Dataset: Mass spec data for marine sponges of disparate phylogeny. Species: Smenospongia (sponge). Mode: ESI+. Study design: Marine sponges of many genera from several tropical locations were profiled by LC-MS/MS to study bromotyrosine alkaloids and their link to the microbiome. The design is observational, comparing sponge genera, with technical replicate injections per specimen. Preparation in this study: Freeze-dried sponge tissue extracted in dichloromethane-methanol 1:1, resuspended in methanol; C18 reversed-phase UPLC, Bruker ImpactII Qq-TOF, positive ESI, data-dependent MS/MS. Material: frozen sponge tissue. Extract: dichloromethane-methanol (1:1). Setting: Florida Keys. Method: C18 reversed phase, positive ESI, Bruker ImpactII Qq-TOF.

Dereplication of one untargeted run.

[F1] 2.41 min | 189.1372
189.138, 11.9 [C12H17N2+ (precursor)] | 187.122, 26.8 |
172.098, 3.7 | 171.091, 2.1 |
157.075, 2.4 | 145.083, 11.4 |
144.080, 100.0 [C10H10N+] | 143.072, 12.0 [C10H9N+•] |
130.064, 12.7 [C9H8N+] | 127.054, 2.1 |
117.069, 11.1 [C9H9+] | 115.054, 5.3 [C9H7+] |
103.054, 2.2 | 91.054, 2.0
Likely formula C12H16N2 ([M+H]+, ion C12H17N2+). Likely class: Indoles and derivatives. Confidence 1.00.

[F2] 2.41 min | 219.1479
188.125, 12.3 | 187.122, 100.0 [C12H15N2+] |
173.102, 2.0 | 172.099, 16.7 [C11H12N2+•] |
171.091, 4.3 [C11H11N2+] | 157.075, 3.8 |
145.084, 3.5 | 144.080, 34.2 [C10H10N+] |
143.072, 3.9 | 142.064, 2.1 |
131.068, 2.4 | 130.064, 22.9 [C9H8N+] |
117.069, 2.3 | 106.065, 1.4
Likely formula C13H18N2O ([M+H]+, ion C13H19N2O+). Likely class: Indoles and derivatives. Confidence 0.97.
Structure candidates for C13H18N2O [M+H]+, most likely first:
  COC(CN(C)C)c1c[nH]c2ccccc12 (in silico) 16%
  not listed 84%

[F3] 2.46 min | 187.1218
187.122, 67.4 [C12H15N2+ (precursor)] | 172.098, 9.7 |
171.091, 5.6 [C11H11N2+] | 157.075, 5.8 [C10H9N2+] |
145.083, 8.0 | 144.080, 100.0 [C10H10N+] |
143.072, 13.4 [C10H9N+•] | 131.069, 3.1 |
130.064, 30.8 [C9H8N+] | 127.054, 2.2 |
117.069, 11.3 [C9H9+] | 115.054, 6.2 [C9H7+] |
103.054, 2.9 | 91.054, 2.9
Ion formula C12H15N2+; adduct and structure open. Possibly formed in the source. Confidence 0.97.

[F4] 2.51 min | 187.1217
187.122, 88.8 [C12H15N2+ (precursor)] | 172.098, 11.9 [C11H12N2+•] |
171.091, 7.3 [C11H11N2+] | 157.076, 8.0 [C10H9N2+] |
145.084, 8.0 | 144.080, 100.0 [C10H10N+] |
143.072, 15.0 [C10H9N+•] | 142.065, 2.5 |
131.069, 4.7 | 130.065, 41.6 [C9H8N+] |
117.069, 12.1 [C9H9+] | 115.054, 7.6 [C9H7+] |
103.054, 3.4 | 91.054, 3.0
Likely formula C12H14N2 ([M+H]+, ion C12H15N2+). Confidence 0.95.

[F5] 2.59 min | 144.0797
144.080, 100.0 [C10H10N+ (precursor)] | 142.065, 2.4 |
128.050, 2.3 [C9H6N+] | 127.054, 3.7 [C10H7+] |
118.066, 1.4 | 117.069, 9.8 [C9H9+] |
117.057, 12.6 [C8H7N+•] | 116.059, 4.1 |
115.054, 20.1 [C9H7+] | 103.054, 2.5 [C8H7+] |
91.054, 9.5 [C7H7+] | 89.038, 1.4 [C7H5+] |
77.038, 1.3 [C6H5+]
Ion formula C10H10N+; adduct and structure open. Likely class: Indoles and derivatives. Confidence 1.00.

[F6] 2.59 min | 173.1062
173.107, 100.0 [C11H13N2+ (precursor)] | 171.091, 4.6 |
158.083, 9.8 [C10H10N2+•] | 157.075, 9.3 [C10H9N2+] |
145.083, 4.2 | 144.080, 47.9 [C10H10N+] |
143.072, 6.7 [C10H9N+•] | 142.064, 4.6 [C10H8N+] |
132.080, 49.0 [C9H10N+] | 131.070, 6.0 |
130.065, 41.7 [C9H8N+] | 118.064, 7.6 |
117.057, 31.8 [C8H7N+•] | 115.054, 9.9 [C9H7+]
Ion formula C11H13N2+; adduct and structure open. Likely class: Indoles and derivatives. Confidence 1.00.

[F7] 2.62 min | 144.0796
144.080, 100.0 [C10H10N+ (precursor)] | 142.065, 3.8 |
128.049, 3.6 [C9H6N+] | 127.054, 3.5 [C10H7+] |
118.065, 1.3 [C8H8N+] | 117.069, 12.2 [C9H9+] |
117.058, 11.1 [C8H7N+•] | 116.059, 3.3 |
115.054, 22.1 [C9H7+] | 103.054, 3.0 [C8H7+] |
91.054, 8.2 [C7H7+] | 90.046, 1.3 |
89.039, 2.0 [C7H5+] | 77.039, 1.8 [C6H5+]
Ion formula C10H10N+; adduct and structure open. Likely class: Indoles and derivatives. Confidence 1.00.

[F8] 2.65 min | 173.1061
173.106, 100.0 [C11H13N2+ (precursor)] | 171.091, 4.2 |
158.083, 9.6 [C10H10N2+•] | 157.075, 7.2 [C10H9N2+] |
144.080, 39.7 [C10H10N+] | 143.072, 4.2 |
142.064, 4.3 [C10H8N+] | 133.083, 5.2 |
132.080, 49.8 [C9H10N+] | 131.070, 4.4 |
130.065, 34.6 [C9H8N+] | 118.064, 5.3 |
117.057, 27.6 [C8H7N+•] | 115.054, 7.3 [C9H7+]
Ion formula C11H13N2+; adduct and structure open. Likely class: Indoles and derivatives. Confidence 1.00.

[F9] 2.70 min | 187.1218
187.122, 100.0 [C12H15N2+ (precursor)] | 172.098, 14.2 [C11H12N2+•] |
171.091, 8.4 [C11H11N2+] | 157.075, 9.2 [C10H9N2+] |
145.083, 6.4 | 144.080, 76.1 [C10H10N+] |
143.072, 12.3 [C10H9N+•] | 142.064, 3.0 [C10H8N+] |
131.068, 5.2 | 130.064, 43.7 [C9H8N+] |
117.069, 8.5 [C9H9+] | 115.054, 6.0 [C9H7+] |
103.054, 3.4 [C8H7+] | 91.054, 2.7
Ion formula C12H15N2+; adduct and structure open. Confidence 0.97.

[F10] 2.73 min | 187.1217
187.122, 100.0 [C12H15N2+ (precursor)] | 172.098, 14.3 [C11H12N2+•] |
171.091, 8.6 [C11H11N2+] | 157.075, 9.0 [C10H9N2+] |
145.083, 6.5 | 144.080, 75.7 [C10H10N+] |
143.072, 12.6 [C10H9N+•] | 142.064, 3.1 [C10H8N+] |
131.069, 5.2 | 130.065, 47.7 [C9H8N+] |
117.069, 8.5 [C9H9+] | 115.054, 6.3 [C9H7+] |
103.054, 3.3 [C8H7+] | 91.054, 2.8
Ion formula C12H15N2+; adduct and structure open. Confidence 0.97.

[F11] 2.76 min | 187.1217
187.122, 100.0 [C12H15N2+ (precursor)] | 172.099, 14.1 [C11H12N2+•] |
171.091, 8.2 [C11H11N2+] | 157.076, 9.1 [C10H9N2+] |
145.083, 6.1 | 144.080, 71.3 [C10H10N+] |
143.072, 13.1 [C10H9N+•] | 142.064, 2.8 |
131.069, 4.6 | 130.065, 46.3 [C9H8N+] |
117.069, 8.5 [C9H9+] | 115.054, 6.2 [C9H7+] |
103.054, 3.1 [C8H7+] | 91.054, 2.8
Likely formula C12H14N2 ([M+H]+, ion C12H15N2+). Confidence 0.95.

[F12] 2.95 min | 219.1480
188.125, 12.7 | 187.122, 100.0 [C12H15N2+] |
173.102, 2.2 | 172.099, 19.9 [C11H12N2+•] |
171.091, 4.5 [C11H11N2+] | 157.076, 4.5 [C10H9N2+] |
145.083, 4.3 | 144.080, 41.2 [C10H10N+] |
143.072, 4.2 | 142.065, 2.5 |
131.069, 2.9 | 130.065, 27.4 [C9H8N+] |
117.069, 2.4 | 106.065, 1.8
Likely formula C13H18N2O ([M+H]+, ion C13H19N2O+). Likely class: Indoles and derivatives. Confidence 0.97.
Structure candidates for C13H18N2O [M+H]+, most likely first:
  COC(CN(C)C)c1c[nH]c2ccccc12 (in silico) 16%
  not listed 84%

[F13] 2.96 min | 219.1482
188.125, 12.5 | 187.122, 100.0 [C12H15N2+] |
173.102, 2.2 | 172.099, 19.7 [C11H12N2+•] |
171.091, 4.5 [C11H11N2+] | 157.076, 4.0 [C10H9N2+] |
145.083, 4.5 | 144.080, 39.5 [C10H10N+] |
143.072, 4.1 | 142.064, 2.7 |
131.069, 2.8 | 130.065, 25.5 [C9H8N+] |
117.069, 2.5 | 106.065, 1.5
Likely formula C13H18N2O ([M+H]+, ion C13H19N2O+). Likely class: Indoles and derivatives. Confidence 0.97.
Structure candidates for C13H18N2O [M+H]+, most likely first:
  COC(CN(C)C)c1c[nH]c2ccccc12 (in silico) 16%
  not listed 84%

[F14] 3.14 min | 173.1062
173.107, 100.0 [C11H13N2+ (precursor)] | 171.091, 8.3 |
158.083, 14.1 [C10H10N2+•] | 157.076, 12.6 [C10H9N2+] |
145.083, 6.0 | 144.080, 54.8 [C10H10N+] |
143.073, 6.6 [C10H9N+•] | 142.064, 6.6 [C10H8N+] |
132.080, 53.0 [C9H10N+] | 131.070, 6.4 |
130.065, 56.2 [C9H8N+] | 118.063, 5.8 |
117.057, 40.6 [C8H7N+•] | 115.054, 14.4 [C9H7+]
Ion formula C11H13N2+; adduct and structure open. Likely class: Indoles and derivatives. Confidence 1.00.

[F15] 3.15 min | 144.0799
144.080, 100.0 [C10H10N+ (precursor)] | 142.065, 4.7 |
128.050, 4.1 [C9H6N+] | 117.058, 11.2 |
115.054, 14.8 [C9H7+] | 91.054, 8.8 [C7H7+]
Ion formula C10H10N+; adduct and structure open. Confidence 0.96.

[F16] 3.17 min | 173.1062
173.107, 100.0 [C11H13N2+ (precursor)] | 171.092, 10.5 |
158.083, 16.8 [C10H10N2+•] | 157.076, 12.9 [C10H9N2+] |
145.083, 5.2 | 144.080, 52.5 [C10H10N+] |
143.072, 7.1 [C10H9N+•] | 133.084, 6.0 |
132.080, 60.4 [C9H10N+] | 131.070, 8.3 |
130.065, 61.2 [C9H8N+] | 118.064, 7.3 [C8H8N+] |
117.057, 40.6 [C8H7N+•] | 115.054, 10.0 [C9H7+]
Ion formula C11H13N2+; adduct and structure open. Likely class: Indoles and derivatives. Confidence 1.00.

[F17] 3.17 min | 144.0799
144.080, 100.0 [C10H10N+ (precursor)] | 142.066, 4.5 |
127.054, 3.3 [C10H7+] | 117.058, 11.9 [C8H7N+•] |
116.059, 3.5 | 115.054, 18.2 [C9H7+] |
91.054, 8.0 [C7H7+]
Ion formula C10H10N+; adduct and structure open. Likely class: Indoles and derivatives. Confidence 1.00.

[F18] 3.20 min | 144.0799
144.080, 100.0 [C10H10N+ (precursor)] | 142.065, 5.0 |
127.054, 3.6 [C10H7+] | 117.058, 12.9 [C8H7N+•] |
116.060, 3.7 | 115.054, 21.4 [C9H7+] |
103.054, 3.2 [C8H7+] | 91.054, 9.8 [C7H7+] |
77.039, 3.1 [C6H5+]
Ion formula C10H10N+; adduct and structure open. Likely class: Indoles and derivatives. Confidence 1.00. Possibly an in-source product of F14.

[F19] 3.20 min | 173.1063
173.106, 100.0 [C11H13N2+ (precursor)] | 171.092, 8.6 |
158.083, 10.7 [C10H10N2+•] | 157.075, 11.0 [C10H9N2+] |
145.083, 4.9 | 144.080, 56.8 [C10H10N+] |
143.072, 7.2 [C10H9N+•] | 133.082, 5.3 |
132.081, 59.2 [C9H10N+] | 131.070, 5.3 |
130.065, 48.3 [C9H8N+] | 118.063, 5.4 |
117.057, 28.1 [C8H7N+•] | 115.054, 8.2 [C9H7+]
Ion formula C11H13N2+; adduct and structure open. Likely class: Indoles and derivatives. Confidence 1.00.

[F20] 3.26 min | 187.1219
187.122, 100.0 [C12H15N2+ (precursor)] | 172.099, 15.9 [C11H12N2+•] |
171.091, 9.5 [C11H11N2+] | 157.076, 9.9 [C10H9N2+] |
145.083, 5.1 | 144.080, 50.9 [C10H10N+] |
143.073, 9.9 [C10H9N+•] | 142.065, 2.7 [C10H8N+] |
131.069, 5.3 | 130.065, 50.7 [C9H8N+] |
117.069, 5.6 [C9H9+] | 115.054, 4.7 [C9H7+] |
103.054, 2.7 [C8H7+] | 91.054, 2.4 [C7H7+]
Likely formula C12H14N2 ([M+H]+, ion C12H15N2+). Confidence 0.95.
